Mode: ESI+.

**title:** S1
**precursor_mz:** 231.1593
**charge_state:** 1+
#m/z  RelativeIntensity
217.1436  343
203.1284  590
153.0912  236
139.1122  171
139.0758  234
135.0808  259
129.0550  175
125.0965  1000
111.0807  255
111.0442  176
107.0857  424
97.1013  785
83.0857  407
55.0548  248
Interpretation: Likely formula C12H22O4 ([M+H]+, ion C12H23O4+). Class: Fatty Acyls. Observed at 4.9 min.
Fragment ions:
55.0548 C4H7+
83.0857 C6H11+
97.1013 C7H13+
107.0857 C8H11+
111.0442 C6H7O2+
111.0807 C7H11O+
125.0965 C8H13O+
129.0550 C6H9O3+
135.0808 C9H11O+ (C3H12O3 lost)
139.1122 C9H15O+ (C3H8O3 lost)
153.0912 C9H13O2+ (C3H10O2 lost)
203.1284 C10H19O4+ (C2H4 lost)
217.1436 C11H21O4+ (CH2 lost)

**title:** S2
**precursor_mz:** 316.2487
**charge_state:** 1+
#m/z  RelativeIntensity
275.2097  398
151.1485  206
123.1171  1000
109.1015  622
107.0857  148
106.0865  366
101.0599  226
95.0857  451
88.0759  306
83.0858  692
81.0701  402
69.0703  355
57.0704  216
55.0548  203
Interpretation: The ion is C17H34NO4+. Observed at 4.9 min.
Fragment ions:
55.0548 C4H7+
57.0704 C4H9+
69.0703 C5H9+
81.0701 C6H9+
83.0858 C6H11+
95.0857 C7H11+
101.0599 C5H9O2+
107.0857 C8H11+
109.1015 C8H13+
123.1171 C9H15+
151.1485 C11H19+

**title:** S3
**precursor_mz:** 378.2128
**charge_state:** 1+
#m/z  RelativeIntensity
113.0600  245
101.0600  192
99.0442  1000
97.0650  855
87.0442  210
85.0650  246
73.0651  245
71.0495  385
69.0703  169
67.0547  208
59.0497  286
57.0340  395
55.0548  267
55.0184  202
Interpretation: The ion is C17H32NO8+. Observed at 4.9 min.
Fragment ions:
55.0184 C3H3O+
55.0548 C4H7+
57.0340 C3H5O+
59.0497 C3H7O+
67.0547 C5H7+
69.0703 C5H9+
71.0495 C4H7O+
73.0651 C4H9O+
85.0650 C5H9O+
87.0442 C4H7O2+
97.0650 C6H9O+
99.0442 C5H7O2+
101.0600 C5H9O2+
113.0600 C6H9O2+
Structure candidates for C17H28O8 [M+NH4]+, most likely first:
C(OCC(COCC1CO1)(COCC1CO1)COCC1CO1)C1CO1 23%
not listed 77%

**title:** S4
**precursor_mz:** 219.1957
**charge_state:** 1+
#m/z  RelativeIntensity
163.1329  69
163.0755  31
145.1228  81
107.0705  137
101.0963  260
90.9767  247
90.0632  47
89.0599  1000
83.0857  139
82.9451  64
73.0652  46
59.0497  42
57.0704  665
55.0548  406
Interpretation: The ion is C12H27O3+. Class: Organooxygen compounds. Observed at 4.9 min.
Fragment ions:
55.0548 C4H7+
57.0704 C4H9+
59.0497 C3H7O+
73.0652 C4H9O+
83.0857 C6H11+
101.0963 C6H13O+
107.0705 C4H11O3+
145.1228 C8H17O2+ (C4H10O lost)
163.1329 C8H19O3+ (C4H8 lost)

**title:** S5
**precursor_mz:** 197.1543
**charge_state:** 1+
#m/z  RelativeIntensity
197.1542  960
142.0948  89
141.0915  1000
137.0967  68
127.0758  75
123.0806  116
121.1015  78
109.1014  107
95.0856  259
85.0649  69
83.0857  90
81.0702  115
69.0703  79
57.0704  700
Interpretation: Likely formula C12H20O2 ([M+H]+, ion C12H21O2+). Observed at 5.0 min.
Fragment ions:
57.0704 C4H9+
69.0703 C5H9+
81.0702 C6H9+
83.0857 C6H11+
85.0649 C5H9O+
95.0856 C7H11+
109.1014 C8H13+ (C4H8O2 lost)
121.1015 C9H13+ (C3H8O2 lost)
123.0806 C8H11O+ (C4H10O lost)
127.0758 C7H11O2+ (C5H10 lost)
137.0967 C9H13O+ (C3H8O lost)
141.0915 C8H13O2+ (C4H8 lost)
197.1542 C12H21O2+ (precursor)

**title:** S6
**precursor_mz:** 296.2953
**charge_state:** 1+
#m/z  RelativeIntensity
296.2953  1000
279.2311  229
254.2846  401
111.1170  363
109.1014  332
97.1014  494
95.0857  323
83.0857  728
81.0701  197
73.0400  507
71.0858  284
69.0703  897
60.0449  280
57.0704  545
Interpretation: The ion is C19H38NO+. Observed at 5.0 min.
Fragment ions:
57.0704 C4H9+
60.0449 C2H6NO+
69.0703 C5H9+
71.0858 C5H11+
81.0701 C6H9+
83.0857 C6H11+
95.0857 C7H11+
97.1014 C7H13+
109.1014 C8H13+
111.1170 C8H15+
254.2846 C17H36N+ (C2H2O lost)
296.2953 C19H38NO+ (precursor)

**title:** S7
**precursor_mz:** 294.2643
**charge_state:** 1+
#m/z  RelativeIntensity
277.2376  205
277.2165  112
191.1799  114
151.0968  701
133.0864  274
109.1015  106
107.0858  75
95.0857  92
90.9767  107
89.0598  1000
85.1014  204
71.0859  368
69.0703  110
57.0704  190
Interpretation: Likely formula C15H32O4 ([M+NH4]+, ion C15H36NO4+). Class: Organooxygen compounds. Observed at 5.0 min.
Fragment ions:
57.0704 C4H9+
69.0703 C5H9+
71.0859 C5H11+
85.1014 C6H13+
95.0857 C7H11+
107.0858 C8H11+
109.1015 C8H13+
151.0968 C6H15O4+
191.1799 C14H23+
277.2376 C15H33O4+ (NH3 lost)
Structure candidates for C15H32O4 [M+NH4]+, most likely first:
2-[2-(2-nonoxyethoxy)ethoxy]ethanol, CCCCCCCCCOCCOCCOCCO 49%
2-[2-[2-(7-methyloctoxy)ethoxy]ethoxy]ethanol, CC(C)CCCCCCOCCOCCOCCO 4%
2-[2-[2-(6-methyloctoxy)ethoxy]ethoxy]ethanol, CCC(C)CCCCCOCCOCCOCCO 4%
not listed 43%

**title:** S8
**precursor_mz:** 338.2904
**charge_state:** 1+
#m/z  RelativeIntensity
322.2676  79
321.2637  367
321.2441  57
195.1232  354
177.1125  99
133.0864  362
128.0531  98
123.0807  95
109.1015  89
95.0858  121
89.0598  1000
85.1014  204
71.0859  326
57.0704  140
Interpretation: Likely formula C17H36O5 ([M+NH4]+, ion C17H40NO5+). Class: Organooxygen compounds. Observed at 5.1 min.
Fragment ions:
57.0704 C4H9+
71.0859 C5H11+
85.1014 C6H13+
95.0858 C7H11+
109.1015 C8H13+
123.0807 C8H11O+
195.1232 C8H19O5+
321.2637 C17H37O5+ (NH3 lost)
Structure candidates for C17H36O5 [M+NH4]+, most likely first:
2-[2-[2-(2-nonoxyethoxy)ethoxy]ethoxy]ethanol, CCCCCCCCCOCCOCCOCCOCCO 29%
2-[2-[2-[2-(7-methyloctoxy)ethoxy]ethoxy]ethoxy]ethanol, CC(C)CCCCCCOCCOCCOCCOCCO 18%
2-[2-[2-[2-(6-methyloctoxy)ethoxy]ethoxy]ethoxy]ethanol, CCC(C)CCCCCOCCOCCOCCOCCO 9%
not listed 44%

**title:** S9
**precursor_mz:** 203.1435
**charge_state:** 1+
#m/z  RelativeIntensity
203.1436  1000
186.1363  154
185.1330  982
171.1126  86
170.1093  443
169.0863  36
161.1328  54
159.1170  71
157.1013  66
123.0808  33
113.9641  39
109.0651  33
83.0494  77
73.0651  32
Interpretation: The ion is C14H19O+. Observed at 5.1 min.
Fragment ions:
83.0494 C5H7O+
157.1013 C12H13+ (C2H6O lost)
159.1170 C12H15+ (C2H4O lost)
161.1328 C12H17+ (C2H2O lost)
170.1093 C13H14+•
185.1330 C14H17+ (H2O lost)
203.1436 C14H19O+ (precursor)

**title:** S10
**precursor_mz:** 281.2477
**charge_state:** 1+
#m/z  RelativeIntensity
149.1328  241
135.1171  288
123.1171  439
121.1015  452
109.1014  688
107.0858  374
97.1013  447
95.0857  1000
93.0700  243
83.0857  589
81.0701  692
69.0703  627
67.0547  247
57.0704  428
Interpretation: The ion is C18H33O2+. Class: Fatty Acyls. Observed at 5.1 min.
Fragment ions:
57.0704 C4H9+
67.0547 C5H7+
69.0703 C5H9+
81.0701 C6H9+
83.0857 C6H11+
93.0700 C7H9+
95.0857 C7H11+
97.1013 C7H13+
107.0858 C8H11+
109.1014 C8H13+
121.1015 C9H13+
123.1171 C9H15+
135.1171 C10H15+
149.1328 C11H17+

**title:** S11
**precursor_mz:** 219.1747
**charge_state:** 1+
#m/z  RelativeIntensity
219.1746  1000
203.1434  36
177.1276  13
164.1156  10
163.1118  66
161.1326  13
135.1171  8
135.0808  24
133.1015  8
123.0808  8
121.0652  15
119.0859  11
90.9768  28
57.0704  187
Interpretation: The ion is C15H23O+. Observed at 5.2 min.
Fragment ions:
57.0704 C4H9+
119.0859 C9H11+
121.0652 C8H9O+ (C7H14 lost)
123.0808 C8H11O+ (C7H12 lost)
133.1015 C10H13+ (C5H10O lost)
135.0808 C9H11O+ (C6H12 lost)
135.1171 C10H15+ (C5H8O lost)
161.1326 C12H17+ (C3H6O lost)
163.1118 C11H15O+ (C4H8 lost)
177.1276 C12H17O+ (C3H6 lost)
203.1434 C14H19O+ (CH4 lost)
219.1746 C15H23O+ (precursor)

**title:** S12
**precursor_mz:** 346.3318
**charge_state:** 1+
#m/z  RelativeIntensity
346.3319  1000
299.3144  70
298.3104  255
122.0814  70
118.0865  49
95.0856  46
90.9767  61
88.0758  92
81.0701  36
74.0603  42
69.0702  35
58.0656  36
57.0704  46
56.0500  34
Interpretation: The ion is C20H44NO3+. Class: Organonitrogen compounds. Observed at 5.2 min.
Fragment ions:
56.0500 C3H6N+
57.0704 C4H9+
58.0656 C3H8N+
69.0702 C5H9+
74.0603 C3H8NO+
81.0701 C6H9+
88.0758 C4H10NO+
95.0856 C7H11+
118.0865 C5H12NO2+
122.0814 C4H12NO3+
298.3104 C19H40NO+ (CH4O2 lost)
346.3319 C20H44NO3+ (precursor)

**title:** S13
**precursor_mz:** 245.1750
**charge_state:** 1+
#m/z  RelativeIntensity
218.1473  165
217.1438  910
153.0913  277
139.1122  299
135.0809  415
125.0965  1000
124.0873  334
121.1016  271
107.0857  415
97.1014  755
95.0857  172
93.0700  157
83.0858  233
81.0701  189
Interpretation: [M+H]+ of C13H24O4. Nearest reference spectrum Diethyl azelate, CCOC(=O)CCCCCCCC(=O)OCC; the fit is partial, so an isomer is as likely. (Lipids and lipid-like molecules > Fatty Acyls). Observed at 5.2 min.
Fragment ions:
81.0701 C6H9+
83.0858 C6H11+
93.0700 C7H9+
95.0857 C7H11+
97.1014 C7H13+
107.0857 C8H11+
125.0965 C8H13O+
217.1438 C11H21O4+ (C2H4 lost)

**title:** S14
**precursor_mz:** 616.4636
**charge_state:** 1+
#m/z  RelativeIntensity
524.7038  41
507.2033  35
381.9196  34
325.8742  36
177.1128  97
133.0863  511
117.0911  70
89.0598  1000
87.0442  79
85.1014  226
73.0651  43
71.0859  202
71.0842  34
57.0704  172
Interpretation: Likely formula C30H62O11 ([M+NH4]+, ion C30H66NO11+). Class: Organooxygen compounds. Observed at 5.3 min.
Fragment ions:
57.0704 C4H9+
71.0859 C5H11+
73.0651 C4H9O+
85.1014 C6H13+
87.0442 C4H7O2+
89.0598 C4H9O2+
117.0911 C6H13O2+
133.0863 C6H13O3+
177.1128 C8H17O4+
Structure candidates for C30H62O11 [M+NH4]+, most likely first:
CCCCCCCCCCOCCOCCOCCOCCOCCOCCOCCOCCOCCOCCO 46%
not listed 54%

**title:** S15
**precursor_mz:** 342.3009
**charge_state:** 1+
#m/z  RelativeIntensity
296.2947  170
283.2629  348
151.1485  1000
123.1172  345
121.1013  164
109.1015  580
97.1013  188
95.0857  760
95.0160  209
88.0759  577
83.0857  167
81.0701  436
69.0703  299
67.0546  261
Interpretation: The ion is C20H40NO3+. Observed at 5.3 min.
Fragment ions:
67.0546 C5H7+
69.0703 C5H9+
81.0701 C6H9+
83.0857 C6H11+
95.0857 C7H11+
97.1013 C7H13+
109.1015 C8H13+
121.1013 C9H13+
123.1172 C9H15+
151.1485 C11H19+
283.2629 C18H35O2+ (C2H5NO lost)
296.2947 C19H38NO+ (CH2O2 lost)

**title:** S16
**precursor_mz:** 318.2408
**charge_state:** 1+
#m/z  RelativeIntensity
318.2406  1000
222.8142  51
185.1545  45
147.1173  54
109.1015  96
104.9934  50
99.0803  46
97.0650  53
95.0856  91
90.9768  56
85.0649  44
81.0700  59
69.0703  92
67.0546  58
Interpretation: The ion is C18H33NNaO2+. Another ion of the same compound would help confirm this. Observed at 5.3 min.
Fragment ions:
67.0546 C5H7+
69.0703 C5H9+
81.0700 C6H9+
85.0649 C5H9O+
95.0856 C7H11+
97.0650 C6H9O+
99.0803 C6H11O+
109.1015 C8H13+
147.1173 C11H15+
185.1545 C11H21O2+
318.2406 C18H33NNaO2+ (precursor)

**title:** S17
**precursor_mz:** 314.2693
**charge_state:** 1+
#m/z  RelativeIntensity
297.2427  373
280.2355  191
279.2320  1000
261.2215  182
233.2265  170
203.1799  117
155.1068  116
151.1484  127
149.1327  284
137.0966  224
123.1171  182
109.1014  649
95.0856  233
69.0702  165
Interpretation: The ion is C18H36NO3+. Observed at 5.3 min.
Fragment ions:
69.0702 C5H9+
95.0856 C7H11+
109.1014 C8H13+
123.1171 C9H15+
137.0966 C9H13O+
149.1327 C11H17+
151.1484 C11H19+
155.1068 C9H15O2+
203.1799 C15H23+
233.2265 C17H29+ (CH7NO3 lost)
261.2215 C18H29O+ (2 H2O + NH3 lost)
279.2320 C18H31O2+ (H2O + NH3 lost)
297.2427 C18H33O3+ (NH3 lost)

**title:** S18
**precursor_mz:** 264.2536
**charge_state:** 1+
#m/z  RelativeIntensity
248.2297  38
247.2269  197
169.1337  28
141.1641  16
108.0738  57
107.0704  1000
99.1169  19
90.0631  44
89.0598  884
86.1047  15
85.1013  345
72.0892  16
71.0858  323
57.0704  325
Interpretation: Likely formula C14H30O3 ([M+NH4]+, ion C14H34NO3+). Observed at 5.4 min.
Fragment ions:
57.0704 C4H9+
71.0858 C5H11+
85.1013 C6H13+
107.0704 C4H11O3+
247.2269 C14H31O3+ (NH3 lost)
Structure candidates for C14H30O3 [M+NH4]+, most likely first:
2-(2-decoxyethoxy)ethanol, CCCCCCCCCCOCCOCCO 24%
2-[2-(8-methylnonoxy)ethoxy]ethanol, CC(C)CCCCCCCOCCOCCO 8%
2-[2-(7-methylnonoxy)ethoxy]ethanol, CCC(C)CCCCCCOCCOCCO 4%
not listed 64%

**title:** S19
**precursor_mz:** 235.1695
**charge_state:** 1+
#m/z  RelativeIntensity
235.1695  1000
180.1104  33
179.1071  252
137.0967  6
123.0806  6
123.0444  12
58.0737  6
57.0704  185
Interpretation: The ion is C15H23O2+. Observed at 5.4 min.
Fragment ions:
57.0704 C4H9+
123.0444 C7H7O2+
179.1071 C11H15O2+ (C4H8 lost)
235.1695 C15H23O2+ (precursor)

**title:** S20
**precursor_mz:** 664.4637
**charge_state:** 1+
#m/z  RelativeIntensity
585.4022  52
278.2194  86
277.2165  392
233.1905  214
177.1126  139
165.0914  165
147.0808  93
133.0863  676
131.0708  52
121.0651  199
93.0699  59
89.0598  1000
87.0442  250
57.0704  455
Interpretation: Likely formula C34H62O11 ([M+NH4]+, ion C34H66NO11+). Observed at 5.4 min.
Fragment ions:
57.0704 C4H9+
87.0442 C4H7O2+
89.0598 C4H9O2+
93.0699 C7H9+
121.0651 C8H9O+
131.0708 C6H11O3+
133.0863 C6H13O3+
147.0808 C10H11O+
165.0914 C10H13O2+
177.1126 C8H17O4+
233.1905 C16H25O+
277.2165 C18H29O2+
585.4022 C32H57O9+ (C2H9NO2 lost)
Structure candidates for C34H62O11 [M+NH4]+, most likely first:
Oxtoxynol-10, CC(C)(C)CC(C)(C)c1ccc(OCCOCCOCCOCCOCCOCCOCCOCCOCCOCCO)cc1 48%
CCCCCCCCc1ccc(OCCOCCOCCOCCOCCOCCOCCOCCOCCOCCO)cc1 10%
not listed 42%
